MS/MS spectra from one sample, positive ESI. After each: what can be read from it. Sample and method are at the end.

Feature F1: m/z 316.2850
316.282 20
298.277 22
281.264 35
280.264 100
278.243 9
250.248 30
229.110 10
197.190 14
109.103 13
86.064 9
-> The ion is C18H38NO3+. RT = 5.0 min.
Fragment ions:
316.282: C18H38NO3+ (precursor)
280.264: C18H34NO+ (loss of 2 H2O)
197.190: C13H25O+

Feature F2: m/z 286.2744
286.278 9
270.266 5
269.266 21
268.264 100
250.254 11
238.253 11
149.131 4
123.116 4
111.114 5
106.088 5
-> C17H36NO2+; most likely C17H35NO2 as [M+H]+. No structure assigned. RT = 5.4 min.
Fragment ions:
268.264: C17H34NO+ (loss of H2O)
250.254: C17H32N+ (loss of 2 H2O)
238.253: C16H32N+ (loss of CH4O2)
123.116: C9H15+

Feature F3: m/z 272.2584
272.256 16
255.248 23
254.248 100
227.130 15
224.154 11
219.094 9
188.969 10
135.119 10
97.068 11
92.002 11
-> The ion is C16H34NO2+. RT = 5.1 min.
Fragment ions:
272.256: C16H34NO2+ (precursor)
254.248: C16H32NO+ (loss of H2O)

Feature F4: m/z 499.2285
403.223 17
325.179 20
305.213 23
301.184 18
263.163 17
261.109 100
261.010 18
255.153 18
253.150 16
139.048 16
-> C26H36NaO8+; most likely C13H18O4 as [2M+Na]+. No structure assigned. Class: Benzene and substituted derivatives. This ion alone may not settle the call. RT = 4.2 min.
Fragment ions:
403.223: C25H32NaO3+ (loss of CH4O5)
305.213: C19H29O3+
261.109: C13H18NaO4+

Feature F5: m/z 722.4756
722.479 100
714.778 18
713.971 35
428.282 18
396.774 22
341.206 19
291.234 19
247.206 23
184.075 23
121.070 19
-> Fragments are those of a phosphatidylcholine. Mass fits PC 32:6, C40H68NO8P, as [M+H]+. Only the total of carbons and double bonds is known. RT = 6.4 min.
Fragment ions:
722.479: C40H69NO8P+ (precursor)
428.282: C26H38NO4+
341.206: C15H34O6P+
291.234: C19H31O2+
247.206: C17H27O+

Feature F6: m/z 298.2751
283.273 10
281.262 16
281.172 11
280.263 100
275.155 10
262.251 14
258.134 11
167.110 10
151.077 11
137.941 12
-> The ion is C18H36NO2+. RT = 5.3 min.
Fragment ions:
280.263: C18H34NO+ (loss of H2O)
262.251: C18H32N+ (loss of 2 H2O)
Chance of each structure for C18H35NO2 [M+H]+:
Cassine, CC(=O)CCCCCCCCCCC1CCC(O)C(C)N1 (13%)
not listed (87%)

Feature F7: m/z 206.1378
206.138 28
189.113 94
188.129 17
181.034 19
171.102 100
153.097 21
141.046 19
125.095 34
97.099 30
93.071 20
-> The ion is C9H20NO4+. RT = 3.2 min.
Fragment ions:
206.138: C9H20NO4+ (precursor)
189.113: C9H17O4+ (loss of NH3)
188.129: C9H18NO3+ (loss of H2O)
171.102: C9H15O3+ (loss of H2O + NH3)
125.095: C8H13O+ (loss of CH7NO3)
Chance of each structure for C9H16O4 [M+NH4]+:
Azelaic acid, O=C(O)CCCCCCCC(=O)O (30%)
not listed (70%)

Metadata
Source: Homo sapiens
Mass spectrometer: maXis
Sample metadata: material: skin swab, Foot; treatment: common beauty products applied; method: C18 positive ESI, maXis Q-TOF; time: week 6.5; clinical group: healthy
Dataset: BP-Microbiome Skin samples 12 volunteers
